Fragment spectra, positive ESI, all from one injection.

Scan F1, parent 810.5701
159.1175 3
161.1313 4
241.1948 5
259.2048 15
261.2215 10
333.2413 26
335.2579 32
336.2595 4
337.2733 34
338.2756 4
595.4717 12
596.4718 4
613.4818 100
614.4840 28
Unknown. tR 13.3 min.

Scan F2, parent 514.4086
121.1007 11
125.1304 5
137.1320 7 C10H17+
155.0698 80 C8H11O3+
177.1618 8 C13H21+
191.1797 6
205.1208 11 C13H17O2+
317.3187 53 C23H41+
335.3281 50 C23H43O+
336.3347 6
353.3387 39 C23H45O2+
419.3510 100 C27H47O3+ loss of C2H9NO3
420.3530 20
461.3608 37 C29H49O4+ loss of 2 H2O + NH3
Likely formula C29H52O6 ([M+NH4]+, ion C29H56NO6+). Confidence 0.99. tR 12.2 min.

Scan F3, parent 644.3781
151.1111 21 C10H15O+
161.0944 6 C11H13O+
237.1638 7 C18H21+
247.1469 12 C19H19+
251.1421 7 C18H19O+
265.1571 25 C19H21O+
275.1425 13 C20H19O+
283.1677 15 C19H23O2+
293.1527 46 C20H21O2+
294.1563 6
311.1638 100 C20H23O3+
312.1668 13
353.1741 6 C22H25O4+
399.2148 8 C24H31O5+
Likely formula C36H50O9 ([M+NH4]+, ion C36H54NO9+). Confidence 0.99. tR 11.5 min.

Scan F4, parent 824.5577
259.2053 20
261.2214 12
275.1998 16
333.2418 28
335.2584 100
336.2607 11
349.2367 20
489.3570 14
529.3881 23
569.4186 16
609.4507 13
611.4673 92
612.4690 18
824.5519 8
No confident match or formula. tR 12.5 min.

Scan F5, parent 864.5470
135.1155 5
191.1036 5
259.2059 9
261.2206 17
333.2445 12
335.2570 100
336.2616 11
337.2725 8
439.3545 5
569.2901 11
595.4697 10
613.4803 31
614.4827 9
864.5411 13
Unknown. tR 12.9 min.

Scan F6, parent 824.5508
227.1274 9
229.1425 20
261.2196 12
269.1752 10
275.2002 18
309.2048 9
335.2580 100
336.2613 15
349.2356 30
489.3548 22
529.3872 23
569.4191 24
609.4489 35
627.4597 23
No confident match or formula. tR 11.2 min.

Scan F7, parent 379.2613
95.0484 24 C6H7O+
119.0848 25 C9H11+
121.1002 22
131.0840 31 C10H11+
133.1006 46
145.0998 73 C11H13+
157.0998 50 C12H13+
159.1180 33
161.0947 46 C11H13O+
171.1158 20 C13H15+
173.0958 19 C12H13O+
213.1647 22
223.1464 30 C17H19+
241.1567 100 C17H21O+
Ion formula C26H35O2+; adduct and structure open. Confidence 0.96. tR 12.8 min.

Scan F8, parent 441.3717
109.0997 9 C8H13+
121.1008 9
135.1157 11 C10H15+
147.1158 10 C11H15+
149.1315 10
161.1314 17
175.1470 15 C13H19+
189.1635 8 C14H21+
191.1780 21 C14H23+
203.1780 15 C15H23+
207.1739 9
383.3288 13
423.3604 9 C30H47O+ loss of H2O
441.3708 100 precursor
Formula C30H48O2, ion [M+H]+. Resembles Soyaspongenol C (CC1(C)C=CC2(C)CCC3(C)C(=CCC4C5(C)CCC(O)C(C)(CO)C5CCC43C)C2C1) but not peak for peak; possibly an isomer. tR 12.3 min.

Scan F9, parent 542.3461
151.1106 14 C10H15O+
195.1172 6
197.0944 9 C14H13O+
197.1296 3
209.1336 6
237.1274 21 C17H17O+
237.1599 3
251.1809 11
269.1880 9 C19H25O+
279.1732 100 C20H23O+
280.1771 14
297.1852 18 C20H25O2+
447.2901 3
525.3179 5 C32H45O6+ loss of NH3
Likely formula C32H44O6 ([M+NH4]+, ion C32H48NO6+). Confidence 0.99. tR 11.6 min.

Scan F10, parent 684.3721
107.0490 31 C7H7O+
149.0959 33 C10H13O+
247.1470 15 C19H19+
265.1586 35 C19H21O+
275.1433 20
283.1669 13 C19H23O2+
293.1528 100 C20H21O2+
294.1556 12
311.1634 57 C20H23O3+
325.1774 8 C21H25O3+
335.1630 8 C22H23O3+
353.1734 61 C22H25O4+
381.2065 19
441.2275 10 C26H33O6+
Likely formula C38H50O10 ([M+NH4]+, ion C38H54NO10+). Likely class: Prenol lipids. Confidence 0.98. tR 11.8 min.

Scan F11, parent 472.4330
95.0850 5 C7H11+
97.1003 5 C7H13+
109.1015 4
123.1157 3
315.2288 3
401.3755 6 C28H49O+ loss of H9NO3
419.3869 100 C28H51O2+ loss of 2 H2O + NH3
420.3904 18
437.3366 7
437.3990 57 C28H53O3+ loss of H2O + NH3
438.4015 11
455.3510 10
455.4036 3
457.3670 3
Likely formula C28H54O4 ([M+NH4]+, ion C28H58NO4+). Confidence 0.94. tR 12.7 min.

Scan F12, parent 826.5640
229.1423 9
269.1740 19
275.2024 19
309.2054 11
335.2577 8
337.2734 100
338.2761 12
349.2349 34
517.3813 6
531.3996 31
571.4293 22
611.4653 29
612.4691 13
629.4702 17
No annotation. tR 12.2 min.

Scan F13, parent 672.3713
151.1108 48 C10H15O+
227.1064 7 C15H15O2+
237.1619 9 C18H21+
247.1446 14
265.1560 30 C19H21O+
275.1422 25 C20H19O+
283.1685 13 C19H23O2+
293.1525 100 C20H21O2+
311.1634 59 C20H23O3+
353.1735 67 C22H25O4+
354.1747 8
367.1899 18 C23H27O4+
427.2102 9 C25H31O6+
461.2688 8
Likely formula C37H50O10 ([M+NH4]+, ion C37H54NO10+). Confidence 0.98. tR 11.7 min.

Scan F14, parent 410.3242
95.0850 7 C7H11+
109.1005 10 C8H13+
121.1021 6
123.1171 9 C9H15+
135.1158 13 C10H15+
149.1312 35
163.1466 27 C12H19+
165.1259 13 C11H17O+
177.1627 22 C13H21+
191.1787 11 C14H23+
203.1806 9
217.1939 20 C16H25+
273.2567 100 C20H33+
274.2566 15
Likely formula C24H40O4 ([M+NH4]+, ion C24H44NO4+). Confidence 0.98. tR 12.2 min.

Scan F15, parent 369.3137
121.0991 9
149.1312 11
161.1316 11
163.1468 8 C12H19+
165.1273 7 C11H17O+
175.1486 11
177.1629 7 C13H21+
187.1480 21 C14H19+
203.1774 11 C15H23+
205.1581 9 C14H21O+
229.1945 9 C17H25+
351.3042 59 C26H39+ loss of H2O
352.3076 11
369.3134 100 precursor
Ion formula C26H41O+; adduct and structure open. Confidence 1.00. tR 12.5 min.

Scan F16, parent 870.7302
163.1476 2
177.1624 5 C13H21+
191.1426 5 C13H19O+
203.1795 3
217.1949 7 C16H25+
231.1736 2
409.3462 29 C29H45O+
410.3459 5
427.3564 100 C29H47O2+
428.3595 15
444.3816 12 C29H50NO2+
Likely formula C29H46O2 ([2M+NH4]+, ion C58H96NO4+). This ion alone may not settle the call. Confidence 0.90. tR 12.9 min.

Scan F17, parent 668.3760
107.0481 10 C7H7O+
133.0645 36 C9H9O+
161.0970 8
165.1243 6
175.1106 39 C12H15O+
227.1098 7 C8H19O7+
247.1454 10 C19H19+
251.1410 6 C18H19O+
265.1562 23 C19H21O+
275.1429 11 C20H19O+
283.1669 18 C19H23O2+
293.1530 40 C20H21O2+
311.1617 100 C20H23O3+
312.1663 11
Likely formula C38H50O9 ([M+NH4]+, ion C38H54NO9+). Confidence 0.93. tR 12.0 min.

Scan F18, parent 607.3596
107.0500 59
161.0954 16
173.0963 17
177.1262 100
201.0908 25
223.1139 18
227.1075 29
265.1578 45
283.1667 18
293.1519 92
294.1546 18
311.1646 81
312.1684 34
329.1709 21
Not annotated. tR 12.3 min.

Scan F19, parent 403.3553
95.0839 9 C7H11+
111.0787 20
129.0908 12 C7H13O2+
135.1162 8 C10H15+
137.1319 16 C10H17+
149.1324 16
163.1490 9
181.1581 8 C12H21O+
191.1765 8
205.1940 36 C15H25+
233.1880 8 C16H25O+
385.3445 68 C27H45O+ loss of H2O
386.3503 12
403.3560 100 precursor
Ion formula C27H47O2+; adduct and structure open. Confidence 1.00. tR 13.0 min.

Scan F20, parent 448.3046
109.0633 10 C7H9O+
173.1309 13 C13H17+
175.1464 45 C13H19+
199.1479 9 C15H19+
227.1407 22 C16H19O+
245.1524 18 C16H21O2+
255.2087 19 C19H27+
265.1942 19
283.2038 100 C20H27O+
284.2071 15
301.2135 75 C20H29O2+
302.2196 11
371.2550 50 C24H35O3+ loss of C2H7NO2
372.2581 9
Likely formula C26H38O5 ([M+NH4]+, ion C26H42NO5+). Confidence 0.99. tR 12.7 min.
Possible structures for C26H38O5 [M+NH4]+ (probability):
  CCCC(=O)OC1C(C)CC2(OC(C)=O)C(=O)C(C)=CC3C(CCC(C)=CC12)C3(C)C: 30%
  CC(=O)OC12CC(C)C(OC(=O)C(C)C)C1C=C(C)CCC1C(C=C(C)C2=O)C1(C)C (in silico): 8%
  none of these: 62%

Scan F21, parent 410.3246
109.1015 10 C8H13+
121.1003 6
123.1165 9 C9H15+
135.1157 13 C10H15+
149.1323 45
163.1474 30 C12H19+
175.1472 6 C13H19+
177.1624 22 C13H21+
191.1786 7 C14H23+
203.1779 8 C15H23+
217.1931 16 C16H25+
273.2566 100 C20H33+
274.2599 16
410.3236 16 precursor
Likely formula C24H40O4 ([M+NH4]+, ion C24H44NO4+). Confidence 0.99. tR 11.2 min.

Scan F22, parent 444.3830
163.1473 6 C12H19+
177.1630 13 C13H21+
189.1630 4 C14H21+
191.1415 9 C13H19O+
203.1782 9 C15H23+
217.1942 18 C16H25+
221.1895 5 C15H25O+
231.1732 5 C16H23O+
259.2043 4
299.2357 5 C21H31O+
409.3449 59 C29H45O+ loss of H2O + NH3
410.3480 15
427.3568 100 C29H47O2+ loss of NH3
428.3587 20
Ion formula C29H50NO2+; adduct and structure open. Confidence 0.99. tR 12.9 min.

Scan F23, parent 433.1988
105.0312 6
159.0794 6 C11H11O+
195.1151 8 C15H15+
207.1144 5 C16H15+
223.1136 7
233.1278 7
247.1494 11
251.1399 11
265.1574 24 C19H21O+
275.1400 14 C20H19O+
293.1552 29
311.1619 100 C20H23O3+
312.1676 11
433.1974 20 precursor
Ion formula C27H29O5+; adduct and structure open. Confidence 0.95. tR 11.3 min.

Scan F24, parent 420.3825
95.0850 2
111.0804 13 C7H11O+
129.0899 8 C7H13O2+
137.1322 5 C10H17+
149.1326 4
151.1475 2
177.1620 3
181.1575 3
205.1935 9 C15H25+
233.1895 5 C16H25O+
385.3459 38 C27H45O+ loss of H2O + NH3
386.3461 8
403.3563 100 C27H47O2+ loss of NH3
404.3581 23
Ion formula C27H50NO2+; adduct and structure open. Confidence 1.00. tR 13.1 min.

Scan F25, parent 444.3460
109.1010 13 C8H13+
121.1001 40
157.1202 18
189.1619 18 C14H21+
207.1362 30 C13H19O2+
217.1939 28 C16H25+
221.1520 14 C14H21O2+
233.1507 16 C15H21O2+
245.1891 65 C17H25O+
395.2914 16 C27H39O2+ loss of CH7NO
409.3077 92 C28H41O2+ loss of H2O + NH3
410.3115 21
427.3210 100 C28H43O3+ loss of NH3
428.3207 19
Ion formula probably C28H46NO3+. Confidence 0.81. tR 11.2 min.

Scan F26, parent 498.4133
137.0612 2
167.0691 6 C9H11O3+
177.0882 5
179.0690 2
403.3557 5 C27H47O2+ loss of C2H9NO3
427.3516 2
445.3666 22 C29H49O3+ loss of 2 H2O + NH3
446.3711 3
458.3943 4
463.3766 100 C29H51O4+ loss of H2O + NH3
464.3776 14
Likely formula C29H52O5 ([M+NH4]+, ion C29H56NO5+). Confidence 0.96. tR 12.6 min.

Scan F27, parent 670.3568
107.0482 38 C7H7O+
149.0951 29 C10H13O+
223.1106 8 C16H15O+
237.1646 9
247.1494 15
265.1585 40 C19H21O+
275.1416 22 C20H19O+
283.1667 15 C19H23O2+
293.1526 100 C20H21O2+
294.1528 11 C12H24NO7+
311.1627 55 C20H23O3+
353.1751 61 C25H23NO+•
367.1878 20 C23H27O4+
427.2076 12 C25H31O6+
Ion formula C37H52NO10+; adduct and structure open. Confidence 0.99. tR 11.1 min.

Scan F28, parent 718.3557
105.0328 24 C7H5O+
107.0481 38 C7H7O+
149.0955 35 C10H13O+
247.1451 17 C19H19+
265.1568 46 C19H21O+
275.1422 23 C20H19O+
283.1679 13 C19H23O2+
293.1523 100 C20H21O2+
294.1570 15
311.1633 58 C20H23O3+
353.1727 69 C22H25O4+
415.1896 21 C27H27O4+
475.2107 14 C29H31O6+
641.3106 16 C39H45O8+ loss of C2H7NO2
Likely formula C41H48O10 ([M+NH4]+, ion C41H52NO10+). Confidence 0.96. tR 12.2 min.

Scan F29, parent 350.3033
95.0849 24 C7H11+
109.1020 16
121.1004 23
123.1143 11
135.1167 16 C10H15+
149.1315 42
163.1468 37 C12H19+
177.1642 20
205.1956 19
217.1938 14 C16H25+
273.2571 100 C20H33+ loss of C2H7NO2
274.2598 18
333.2772 8 C22H37O2+ loss of NH3
350.3055 11 precursor
Likely formula C22H36O2 ([M+NH4]+, ion C22H40NO2+). Confidence 0.92. tR 13.3 min.

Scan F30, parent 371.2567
109.0645 19 C7H9O+
173.1315 19 C13H17+
175.1468 54 C13H19+
187.1447 10
199.1466 17 C15H19+
227.1404 28 C16H19O+
245.1520 16 C16H21O2+
255.2097 21 C19H27+
265.1938 19 C20H25+
283.2046 100 C20H27O+ loss of C4H8O2
284.2038 13
301.2130 64 C20H29O2+ loss of C4H6O
352.3060 9
371.2556 36 precursor
Ion formula C24H35O3+; adduct and structure open. Confidence 0.96. tR 12.7 min.

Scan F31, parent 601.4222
95.0481 30 C6H7O+
109.1002 19 C8H13+
119.0839 24 C9H11+
121.0994 26
133.0994 43
145.0992 66
157.1004 40 C12H13+
161.0956 34 C11H13O+
175.1473 29 C13H19+
211.1473 20 C16H19+
213.1615 31 C16H21+
223.1474 33 C17H19+
241.1567 100 C17H21O+
379.2578 35
Ion formula C40H57O4+; adduct and structure open. Likely class: Prenol lipids. Confidence 1.00. tR 12.8 min.

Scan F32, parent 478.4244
135.1161 3
149.0961 3
149.1322 4
189.1622 3
191.1786 22 C14H23+
203.1792 3
217.1924 7 C16H25+
311.1624 4
407.3676 4
425.3769 64 C30H49O+ loss of 2 H2O + NH3
426.3794 12
443.3868 100 C30H51O2+ loss of H2O + NH3
444.3889 15
461.3958 19 C30H53O3+ loss of NH3
Ion formula C30H56NO3+; adduct and structure open. Confidence 1.00. tR 11.6 min.

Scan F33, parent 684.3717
107.0481 27 C7H7O+
177.1263 68 C12H17O+
247.1462 19 C19H19+
251.1064 12 C17H15O2+
251.1392 11
265.1584 34 C19H21O+
275.1411 19 C20H19O+
283.1677 17 C19H23O2+
293.1536 100 C20H21O2+
294.1552 12
311.1629 52 C20H23O3+
325.1797 12 C21H25O3+
353.1725 70 C22H25O4+
413.1916 14 C24H29O6+
Likely formula C38H50O10 ([M+NH4]+, ion C38H54NO10+). Confidence 0.96. tR 12.2 min.

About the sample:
Sample origin: Euphorbia lathyris
MS platform: Maxis II q-TOF
Preparation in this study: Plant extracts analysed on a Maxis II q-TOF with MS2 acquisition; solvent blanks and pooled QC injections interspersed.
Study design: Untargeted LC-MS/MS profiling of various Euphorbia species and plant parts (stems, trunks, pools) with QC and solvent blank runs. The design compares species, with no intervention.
Study: Various plant parts
MassIVE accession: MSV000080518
